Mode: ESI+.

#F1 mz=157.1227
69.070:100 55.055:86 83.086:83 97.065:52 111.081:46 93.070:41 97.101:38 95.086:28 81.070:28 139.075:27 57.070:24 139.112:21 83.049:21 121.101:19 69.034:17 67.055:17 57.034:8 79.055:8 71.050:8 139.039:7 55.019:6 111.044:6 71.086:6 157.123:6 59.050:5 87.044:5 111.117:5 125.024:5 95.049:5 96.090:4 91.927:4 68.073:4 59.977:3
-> Ion C9H17O2+, likely [M+H]+ of C9H16O2; structure open. Class: Lactones. tR 0.2 min.
Annotated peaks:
157.123 C9H17O2+ precursor
139.112 C9H15O+ (H2O lost)
111.117 C8H15+ (CH2O2 lost)
111.081 C7H11O+ (C2H6O lost)
97.101 C7H13+ (C2H4O2 lost)
97.065 C6H9O+ (C3H8O lost)
95.086 C7H11+ (C2H6O2 lost)
95.049 C6H7O+ (C3H10O lost)
93.070 C7H9+ (C2H8O2 lost)
87.044 C4H7O2+ (C5H10 lost)
83.086 C6H11+ (C3H6O2 lost)
83.049 C5H7O+ (C4H10O lost)
81.070 C6H9+ (C3H8O2 lost)
79.055 C6H7+ (C3H10O2 lost)
71.086 C5H11+ (C4H6O2 lost)
71.050 C4H7O+ (C5H10O lost)
69.070 C5H9+ (C4H8O2 lost)
69.034 C4H5O+ (C5H12O lost)
67.055 C5H7+ (C4H10O2 lost)
59.050 C3H7O+ (C6H10O lost)
57.070 C4H9+
57.034 C3H5O+
55.055 C4H7+
55.019 C3H3O+
Chance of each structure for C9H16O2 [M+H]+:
7% Hept-trans-2-en-1-yl acetate, CCCCC=CCOC(C)=O
6% hex-2-en-1-yl propanoate, CCCC=CCOC(=O)CC
4% Delta-nonalactone, CCCCC1CCCC(=O)O1
3% Allyl hexanoate, C=CCOC(=O)CCCCC
80% none of these

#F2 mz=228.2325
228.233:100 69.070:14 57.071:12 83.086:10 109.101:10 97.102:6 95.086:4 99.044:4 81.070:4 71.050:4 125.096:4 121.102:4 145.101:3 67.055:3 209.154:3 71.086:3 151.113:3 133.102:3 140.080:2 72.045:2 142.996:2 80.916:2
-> Ion formula C14H30NO+; adduct and structure open. tR 0.3 min.
Annotated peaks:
228.233 C14H30NO+ precursor
109.101 C8H13+
97.102 C7H13+
95.086 C7H11+
83.086 C6H11+
81.070 C6H9+
72.045 C3H6NO+
71.086 C5H11+
71.050 C4H7O+
69.070 C5H9+
67.055 C5H7+
57.071 C4H9+

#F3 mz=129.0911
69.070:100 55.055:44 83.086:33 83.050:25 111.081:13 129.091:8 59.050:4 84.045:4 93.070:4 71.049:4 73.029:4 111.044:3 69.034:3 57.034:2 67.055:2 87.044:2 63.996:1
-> Ion C7H13O2+, likely [M+H]+ of C7H12O2; structure open. tR 0.3 min.
Annotated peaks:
129.091 C7H13O2+ precursor
111.081 C7H11O+ (H2O lost)
83.086 C6H11+ (CH2O2 lost)
83.050 C5H7O+ (C2H6O lost)
69.070 C5H9+ (C2H4O2 lost)
59.050 C3H7O+ (C4H6O lost)
55.055 C4H7+ (C3H6O2 lost)

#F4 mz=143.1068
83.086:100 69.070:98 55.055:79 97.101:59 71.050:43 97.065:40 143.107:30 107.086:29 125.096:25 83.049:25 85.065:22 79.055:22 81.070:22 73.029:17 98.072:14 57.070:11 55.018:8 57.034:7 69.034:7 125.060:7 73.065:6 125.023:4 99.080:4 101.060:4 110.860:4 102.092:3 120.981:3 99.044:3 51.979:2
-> Ion C8H15O2+, likely [M+H]+ of C8H14O2; structure open. tR 0.4 min.
Annotated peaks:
143.107 C8H15O2+ precursor
107.086 C8H11+ (2 H2O lost)
97.101 C7H13+ (CH2O2 lost)
97.065 C6H9O+ (C2H6O lost)
85.065 C5H9O+ (C3H6O lost)
83.086 C6H11+ (C2H4O2 lost)
83.049 C5H7O+ (C3H8O lost)
81.070 C6H9+ (C2H6O2 lost)
79.055 C6H7+ (C2H8O2 lost)
73.065 C4H9O+ (C4H6O lost)
73.029 C3H5O2+ (C5H10 lost)
71.050 C4H7O+ (C4H8O lost)
69.070 C5H9+ (C3H6O2 lost)
69.034 C4H5O+ (C4H10O lost)
57.070 C4H9+ (C4H6O2 lost)
57.034 C3H5O+ (C5H10O lost)
55.055 C4H7+ (C4H8O2 lost)
55.018 C3H3O+ (C5H12O lost)
Chance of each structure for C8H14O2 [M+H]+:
10% CCCC1CCCC(=O)O1
90% none of these

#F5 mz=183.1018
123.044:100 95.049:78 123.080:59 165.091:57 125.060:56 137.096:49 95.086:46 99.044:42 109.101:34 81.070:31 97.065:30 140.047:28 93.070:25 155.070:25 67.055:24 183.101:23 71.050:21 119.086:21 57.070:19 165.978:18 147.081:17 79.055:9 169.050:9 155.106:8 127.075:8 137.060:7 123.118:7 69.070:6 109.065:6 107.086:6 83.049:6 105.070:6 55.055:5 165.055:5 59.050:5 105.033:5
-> Ion formula C10H15O3+; adduct and structure open. tR 0.4 min.
Annotated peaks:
183.101 C10H15O3+ precursor
165.091 C10H13O2+ (H2O lost)
155.106 C9H15O2+ (CO lost)
155.070 C8H11O3+ (C2H4 lost)
147.081 C10H11O+ (2 H2O lost)
140.047 C7H8O3+•
137.096 C9H13O+ (CH2O2 lost)
137.060 C8H9O2+ (C2H6O lost)
127.075 C7H11O2+ (C3H4O lost)
125.060 C7H9O2+ (C3H6O lost)
123.044 C7H7O2+ (C3H8O lost)
119.086 C9H11+ (CH2O2 + H2O lost)
109.101 C8H13+ (C2H2O3 lost)
109.065 C7H9O+ (C3H6O2 lost)
107.086 C8H11+ (C2H4O3 lost)
105.070 C8H9+ (C2H6O3 lost)
105.033 C7H5O+ (C3H10O2 lost)
99.044 C5H7O2+ (C5H8O lost)
97.065 C6H9O+ (C4H6O2 lost)
95.086 C7H11+ (C3H4O3 lost)
95.049 C6H7O+ (C4H8O2 lost)
93.070 C7H9+ (C3H6O3 lost)
83.049 C5H7O+
81.070 C6H9+
79.055 C6H7+
71.050 C4H7O+
69.070 C5H9+
67.055 C5H7+
59.050 C3H7O+
57.070 C4H9+
55.055 C4H7+

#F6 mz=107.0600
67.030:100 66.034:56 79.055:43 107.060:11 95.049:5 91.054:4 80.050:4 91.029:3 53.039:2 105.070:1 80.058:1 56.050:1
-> Ion formula C6H7N2+; adduct and structure open. tR 0.5 min.
Annotated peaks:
107.060 C6H7N2+ precursor
80.050 C5H6N+ (HCN lost)
67.030 C3H3N2+ (C3H4 lost)
66.034 C4H4N+ (C2H3N lost)

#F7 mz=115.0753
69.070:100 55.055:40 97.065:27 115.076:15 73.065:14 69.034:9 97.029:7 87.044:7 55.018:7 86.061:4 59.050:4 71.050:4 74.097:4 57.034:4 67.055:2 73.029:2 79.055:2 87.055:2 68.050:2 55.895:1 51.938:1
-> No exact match. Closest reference: Mevalolactone, CC1(O)CCOC(=O)C1 ([M+H]+ 131.0703), shifted by -15.9949 (-O). 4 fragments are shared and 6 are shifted. Likely C6H10O2, observed as [M+H]+. Probably one oxygen fewer (a deoxy form); the site is not known. Treat the relationship as a lead only. tR 0.5 min.
Annotated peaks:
115.076 C6H11O2+ precursor
97.065 C6H9O+ (H2O lost)
87.044 C4H7O2+ (C2H4 lost)
79.055 C6H7+ (2 H2O lost)
73.065 C4H9O+ (C2H2O lost)
71.050 C4H7O+ (C2H4O lost)
69.070 C5H9+ (CH2O2 lost)
69.034 C4H5O+ (C2H6O lost)
67.055 C5H7+ (CH4O2 lost)
59.050 C3H7O+ (C3H4O lost)
55.055 C4H7+ (C2H4O2 lost)

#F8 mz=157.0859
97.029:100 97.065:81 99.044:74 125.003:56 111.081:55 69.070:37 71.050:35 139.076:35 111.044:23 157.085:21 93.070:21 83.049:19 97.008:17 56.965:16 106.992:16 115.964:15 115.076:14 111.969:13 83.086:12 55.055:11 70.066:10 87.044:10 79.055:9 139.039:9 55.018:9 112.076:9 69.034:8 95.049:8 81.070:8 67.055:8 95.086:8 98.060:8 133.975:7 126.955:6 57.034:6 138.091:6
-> Precursor ion composition C8H13O3+; no structure assigned. tR 0.6 min.
Annotated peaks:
157.085 C8H13O3+ precursor
139.076 C8H11O2+ (H2O lost)
115.076 C6H11O2+ (C2H2O lost)
111.081 C7H11O+ (CH2O2 lost)
111.044 C6H7O2+ (C2H6O lost)
99.044 C5H7O2+ (C3H6O lost)
97.065 C6H9O+ (C2H4O2 lost)
97.029 C5H5O2+ (C3H8O lost)
95.086 C7H11+ (CH2O3 lost)
95.049 C6H7O+ (C2H6O2 lost)
93.070 C7H9+ (CH2O2 + H2O lost)
87.044 C4H7O2+ (C4H6O lost)
83.086 C6H11+ (C2H2O3 lost)
83.049 C5H7O+ (C3H6O2 lost)
81.070 C6H9+ (C2H4O3 lost)
79.055 C6H7+ (C2H6O3 lost)
71.050 C4H7O+ (C4H6O2 lost)
69.070 C5H9+ (C3H4O3 lost)
69.034 C4H5O+ (C4H8O2 lost)
67.055 C5H7+ (C3H6O3 lost)
57.034 C3H5O+
55.055 C4H7+
55.018 C3H3O+

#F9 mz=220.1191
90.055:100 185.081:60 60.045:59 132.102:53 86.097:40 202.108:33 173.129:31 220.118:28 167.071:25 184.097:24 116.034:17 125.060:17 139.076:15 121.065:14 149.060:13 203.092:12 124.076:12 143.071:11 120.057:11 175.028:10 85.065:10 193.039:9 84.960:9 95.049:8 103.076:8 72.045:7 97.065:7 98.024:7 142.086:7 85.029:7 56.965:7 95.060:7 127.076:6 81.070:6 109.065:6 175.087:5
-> Ion formula C9H18NO5+; adduct and structure open. tR 0.6 min.
Annotated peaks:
220.118 C9H18NO5+ precursor
203.092 C9H15O5+ (NH3 lost)
202.108 C9H16NO4+ (H2O lost)
185.081 C9H13O4+ (H2O + NH3 lost)
184.097 C9H14NO3+ (2 H2O lost)
167.071 C9H11O3+ (2 H2O + NH3 lost)
149.060 C9H9O2+ (H9NO3 lost)
143.071 C7H11O3+ (C2H7NO2 lost)
142.086 C7H12NO2+ (C2H6O3 lost)
139.076 C8H11O2+ (CH7NO3 lost)
132.102 C6H14NO2+ (C3H4O3 lost)
127.076 C7H11O2+ (C2H7NO3 lost)
125.060 C7H9O2+ (C2H9NO3 lost)
124.076 C7H10NO+ (C2H8O4 lost)
121.065 C8H9O+ (CH9NO4 lost)
120.057 C8H8O+•
116.034 C4H6NO3+
109.065 C7H9O+
103.076 C5H11O2+
98.024 C4H4NO2+
97.065 C6H9O+
95.049 C6H7O+
90.055 C3H8NO2+
86.097 C5H12N+
85.065 C5H9O+
85.029 C4H5O2+
81.070 C6H9+
72.045 C3H6NO+
60.045 C2H6NO+

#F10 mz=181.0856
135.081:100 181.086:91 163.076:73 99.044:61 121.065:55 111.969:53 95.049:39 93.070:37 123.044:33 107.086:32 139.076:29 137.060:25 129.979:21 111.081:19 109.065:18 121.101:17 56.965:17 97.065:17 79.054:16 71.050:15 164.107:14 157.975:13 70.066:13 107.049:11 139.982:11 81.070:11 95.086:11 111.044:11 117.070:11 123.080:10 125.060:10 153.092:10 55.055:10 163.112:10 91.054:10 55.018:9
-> Formula only (level 4): ion C10H13O3+; adduct uncertain. tR 0.6 min.
Annotated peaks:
181.086 C10H13O3+ precursor
163.076 C10H11O2+ (H2O lost)
153.092 C9H13O2+ (CO lost)
139.076 C8H11O2+ (C2H2O lost)
137.060 C8H9O2+ (C2H4O lost)
125.060 C7H9O2+ (C3H4O lost)
123.044 C7H7O2+ (C3H6O lost)
121.065 C8H9O+ (C2H4O2 lost)
117.070 C9H9+ (CH2O2 + H2O lost)
111.081 C7H11O+ (C3H2O2 lost)
111.044 C6H7O2+ (C4H6O lost)
109.065 C7H9O+ (C3H4O2 lost)
107.086 C8H11+ (C2H2O3 lost)
107.049 C7H7O+ (C3H6O2 lost)
99.044 C5H7O2+ (C5H6O lost)
97.065 C6H9O+ (C4H4O2 lost)
95.086 C7H11+ (C3H2O3 lost)
95.049 C6H7O+ (C4H6O2 lost)
93.070 C7H9+ (C3H4O3 lost)
91.054 C7H7+ (C3H6O3 lost)
81.070 C6H9+
79.054 C6H7+
71.050 C4H7O+
55.055 C4H7+
55.018 C3H3O+

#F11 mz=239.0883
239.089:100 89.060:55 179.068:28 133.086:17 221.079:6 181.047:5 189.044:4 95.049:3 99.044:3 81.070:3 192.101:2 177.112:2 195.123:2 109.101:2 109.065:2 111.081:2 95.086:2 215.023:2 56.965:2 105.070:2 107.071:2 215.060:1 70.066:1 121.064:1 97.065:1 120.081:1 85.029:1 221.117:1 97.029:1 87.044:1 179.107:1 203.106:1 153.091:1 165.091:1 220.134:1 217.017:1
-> Ion C10H16NaO5+, likely [M+Na]+ of C10H16O5; structure open. tR 0.6 min.
Annotated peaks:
239.089 C10H16NaO5+ precursor
221.079 C10H14NaO4+ (H2O lost)
181.047 C7H10NaO4+ (C3H6O lost)
179.068 C8H12NaO3+ (C2H4O2 lost)
111.081 C7H11O+
109.101 C8H13+
109.065 C7H9O+
99.044 C5H7O2+
95.049 C6H7O+
89.060 C4H9O2+
81.070 C6H9+

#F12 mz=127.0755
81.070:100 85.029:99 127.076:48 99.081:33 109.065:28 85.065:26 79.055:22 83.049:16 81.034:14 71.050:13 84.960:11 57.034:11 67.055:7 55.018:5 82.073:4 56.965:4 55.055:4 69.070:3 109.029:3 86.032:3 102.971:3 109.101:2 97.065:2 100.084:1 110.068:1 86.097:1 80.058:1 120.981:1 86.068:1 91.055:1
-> Ion formula C7H11O2+; adduct and structure open. tR 0.7 min.
Annotated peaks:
127.076 C7H11O2+ precursor
109.065 C7H9O+ (H2O lost)
99.081 C6H11O+ (CO lost)
85.065 C5H9O+ (C2H2O lost)
85.029 C4H5O2+ (C3H6 lost)
83.049 C5H7O+ (C2H4O lost)
81.070 C6H9+ (CH2O2 lost)
81.034 C5H5O+ (C2H6O lost)
79.055 C6H7+ (CH4O2 lost)
71.050 C4H7O+ (C3H4O lost)
67.055 C5H7+ (C2H4O2 lost)
57.034 C3H5O+ (C4H6O lost)
55.018 C3H3O+ (C4H8O lost)

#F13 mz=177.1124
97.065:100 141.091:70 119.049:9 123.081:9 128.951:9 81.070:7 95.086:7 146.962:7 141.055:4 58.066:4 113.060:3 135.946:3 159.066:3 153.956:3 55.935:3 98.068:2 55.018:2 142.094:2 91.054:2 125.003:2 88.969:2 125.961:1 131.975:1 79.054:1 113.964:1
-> Ion C8H17O4+, likely [M+H]+ of C8H16O4; structure open. tR 0.7 min.
Annotated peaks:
141.091 C8H13O2+ (2 H2O lost)
97.065 C6H9O+ (C2H8O3 lost)
95.086 C7H11+ (CH6O4 lost)
81.070 C6H9+ (C2H8O4 lost)
Chance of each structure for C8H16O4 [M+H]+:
18% CC(O)C1(O)CCC(O)OC1C (in silico)
4% 2,3-Dihydropyrenophorolic acid, CC(O)CCC(O)CCC(=O)O
78% none of these

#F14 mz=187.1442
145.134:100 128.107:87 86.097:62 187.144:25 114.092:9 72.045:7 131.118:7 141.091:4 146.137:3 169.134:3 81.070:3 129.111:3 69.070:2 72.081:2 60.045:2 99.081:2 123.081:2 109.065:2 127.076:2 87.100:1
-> C9H18N2O2, seen as [M+H]+. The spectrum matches N-(5-acetamidopentyl)acetamide, C(CCCNC(C)=O)CNC(C)=O (MSI level 2). tR 0.8 min.
Annotated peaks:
187.144 C9H19N2O2+ precursor
169.134 C9H17N2O+ (H2O lost)
145.134 C7H17N2O+ (C2H2O lost)
131.118 C6H15N2O+ (C3H4O lost)
128.107 C7H14NO+ (piece *CCCCCNC(C)=O)
114.092 C6H12NO+ (piece *CCCCNC(C)=O)
86.097 C5H12N+
72.081 C4H10N+
72.045 C3H6NO+
69.070 C5H9+
60.045 C2H6NO+

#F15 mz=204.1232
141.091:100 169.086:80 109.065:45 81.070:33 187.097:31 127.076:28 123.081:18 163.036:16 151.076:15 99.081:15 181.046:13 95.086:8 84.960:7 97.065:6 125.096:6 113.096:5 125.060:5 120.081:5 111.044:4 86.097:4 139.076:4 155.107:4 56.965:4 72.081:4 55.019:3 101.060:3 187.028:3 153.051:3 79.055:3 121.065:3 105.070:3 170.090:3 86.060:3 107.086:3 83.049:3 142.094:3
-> Ion C9H18NO4+, likely [M+NH4]+ of C9H14O4; structure open. tR 0.8 min.
Annotated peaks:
187.097 C9H15O4+ (NH3 lost)
169.086 C9H13O3+ (H2O + NH3 lost)
151.076 C9H11O2+ (2 H2O + NH3 lost)
141.091 C8H13O2+ (CH5NO2 lost)
139.076 C8H11O2+ (CH7NO2 lost)
127.076 C7H11O2+ (C2H7NO2 lost)
125.060 C7H9O2+ (C2H9NO2 lost)
113.096 C7H13O+ (C2H5NO3 lost)
111.044 C6H7O2+ (C3H11NO2 lost)
109.065 C7H9O+ (C2H9NO3 lost)
99.081 C6H11O+
97.065 C6H9O+
95.086 C7H11+
81.070 C6H9+

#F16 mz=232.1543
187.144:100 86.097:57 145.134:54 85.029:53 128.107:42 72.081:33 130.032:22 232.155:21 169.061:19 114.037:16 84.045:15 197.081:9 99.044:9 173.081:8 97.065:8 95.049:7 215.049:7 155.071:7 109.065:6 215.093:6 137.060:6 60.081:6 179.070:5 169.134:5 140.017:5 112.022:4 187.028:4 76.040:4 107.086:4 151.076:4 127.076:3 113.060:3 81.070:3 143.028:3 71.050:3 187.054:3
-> Lipid: CAR 4:0 (C11H21NO4, [M+H]+). The spectrum gives chain length, not branching or attachment site. tR 0.9 min.
Annotated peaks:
232.155 C11H22NO4+ precursor
173.081 C8H13O4+ (C3H9N lost)
155.071 C8H11O3+ (C3H11NO lost)
137.060 C8H9O2+ (C3H13NO2 lost)
128.107 C7H14NO+
109.065 C7H9O+
99.044 C5H7O2+
97.065 C6H9O+
95.049 C6H7O+
86.097 C5H12N+
85.029 C4H5O2+
84.045 C4H6NO+
72.081 C4H10N+
60.081 C3H10N+

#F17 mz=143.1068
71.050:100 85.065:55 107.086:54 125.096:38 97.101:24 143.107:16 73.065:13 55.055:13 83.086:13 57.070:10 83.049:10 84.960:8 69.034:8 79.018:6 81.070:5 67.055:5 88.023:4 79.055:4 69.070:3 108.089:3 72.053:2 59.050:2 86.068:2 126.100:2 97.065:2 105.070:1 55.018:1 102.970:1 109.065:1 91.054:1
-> Ion formula C8H15O2+; adduct and structure open. tR 0.9 min.
Annotated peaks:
143.107 C8H15O2+ precursor
107.086 C8H11+ (2 H2O lost)
97.101 C7H13+ (CH2O2 lost)
85.065 C5H9O+ (C3H6O lost)
83.086 C6H11+ (C2H4O2 lost)
83.049 C5H7O+ (C3H8O lost)
81.070 C6H9+ (C2H6O2 lost)
73.065 C4H9O+ (C4H6O lost)
71.050 C4H7O+ (C4H8O lost)
69.034 C4H5O+ (C4H10O lost)
67.055 C5H7+ (C3H8O2 lost)
57.070 C4H9+ (C4H6O2 lost)
55.055 C4H7+ (C4H8O2 lost)

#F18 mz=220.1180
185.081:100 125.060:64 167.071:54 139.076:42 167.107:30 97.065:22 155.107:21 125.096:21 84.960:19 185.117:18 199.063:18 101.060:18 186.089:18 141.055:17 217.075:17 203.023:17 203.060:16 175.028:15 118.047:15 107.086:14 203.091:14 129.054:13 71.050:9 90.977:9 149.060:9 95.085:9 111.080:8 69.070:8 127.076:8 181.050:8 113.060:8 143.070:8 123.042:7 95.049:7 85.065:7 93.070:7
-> Ion C9H18NO5+, likely [M+NH4]+ of C9H14O5; structure open. tR 1.0 min.
Annotated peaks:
203.091 C9H15O5+ (NH3 lost)
185.081 C9H13O4+ (H2O + NH3 lost)
167.071 C9H11O3+ (2 H2O + NH3 lost)
149.060 C9H9O2+ (H9NO3 lost)
143.070 C7H11O3+ (C2H7NO2 lost)
141.055 C7H9O3+ (C2H9NO2 lost)
139.076 C8H11O2+ (CH7NO3 lost)
129.054 C6H9O3+ (C3H9NO2 lost)
127.076 C7H11O2+ (C2H7NO3 lost)
125.060 C7H9O2+ (C2H9NO3 lost)
113.060 C6H9O2+
111.080 C7H11O+
107.086 C8H11+
101.060 C5H9O2+
97.065 C6H9O+
95.085 C7H11+
95.049 C6H7O+
93.070 C7H9+
85.065 C5H9O+
71.050 C4H7O+
69.070 C5H9+

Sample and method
Species: Homo sapiens
Mass spectrometer: Q Exactive
Clinical group: healthy
Material: vagina
Method: C18 positive ESI, Q Exactive
Extract: ethanol-water (9:1)
Title: Amerindians UrbanizationGradient
Repository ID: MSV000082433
